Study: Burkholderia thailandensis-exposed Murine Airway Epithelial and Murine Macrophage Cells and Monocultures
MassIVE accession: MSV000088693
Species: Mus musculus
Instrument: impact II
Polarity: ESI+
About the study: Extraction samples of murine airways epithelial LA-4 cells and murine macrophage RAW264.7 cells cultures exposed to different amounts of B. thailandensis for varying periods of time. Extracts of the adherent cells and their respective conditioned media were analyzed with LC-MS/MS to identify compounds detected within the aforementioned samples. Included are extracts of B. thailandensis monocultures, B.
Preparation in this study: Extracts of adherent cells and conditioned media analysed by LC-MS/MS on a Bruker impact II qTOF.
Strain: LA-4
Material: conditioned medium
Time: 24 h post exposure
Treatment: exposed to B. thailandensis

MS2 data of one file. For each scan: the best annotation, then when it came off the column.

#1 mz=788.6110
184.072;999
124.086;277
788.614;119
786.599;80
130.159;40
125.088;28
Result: Lipid: PC 36:1 (C44H86NO8P, [M+H]+). tR 22.52 min.
Fragment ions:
  788.614: C44H87NO8P+ precursor
  184.072: C5H15NO4P+

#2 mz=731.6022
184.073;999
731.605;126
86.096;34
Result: Composition C41H84N2O6P+; not identified further. Class: Sphingolipids. Estimated probability 0.99. tR 16.75 min.
Fragment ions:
  731.605: C41H84N2O6P+ precursor
  184.073: C5H15NO4P+

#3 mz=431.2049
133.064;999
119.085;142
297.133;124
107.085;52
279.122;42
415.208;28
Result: C24H31O7+; most likely C24H30O7 as [M+H]+. No structure assigned. Class: Benzene and substituted derivatives. Estimated probability 0.90. tR 9.77 min.
Fragment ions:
  297.133: C15H21O6+
  279.122: C15H19O5+
  133.064: C9H9O+
  119.085: C9H11+
  107.085: C8H11+

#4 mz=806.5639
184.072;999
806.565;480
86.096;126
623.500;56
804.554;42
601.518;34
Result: PC 38:6, C46H80NO8P, [M+H]+; phosphatidylcholine by its class-specific fragments. tR 16.18 min.
Fragment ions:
  806.565: C46H81NO8P+ precursor
  184.072: C5H15NO4P+
  86.096: C5H12N+

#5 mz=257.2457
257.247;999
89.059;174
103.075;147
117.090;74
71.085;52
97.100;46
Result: C16H33O2+; most likely C16H32O2 as [M+H]+. No structure assigned. Estimated probability 0.96. tR 15.81 min.
Structure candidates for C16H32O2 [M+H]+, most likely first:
  Ethyl myristate, CCCCCCCCCCCCCC(=O)OCC: 32%
  Methyl pentadecanoate, CCCCCCCCCCCCCCC(=O)OC: 10%
  Palmitic acid, CCCCCCCCCCCCCCCC(=O)O: 7%
  none of these: 51%
Fragment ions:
  257.247: C16H33O2+ precursor
  117.090: C6H13O2+
  103.075: C5H11O2+
  97.100: C7H13+
  71.085: C5H11+
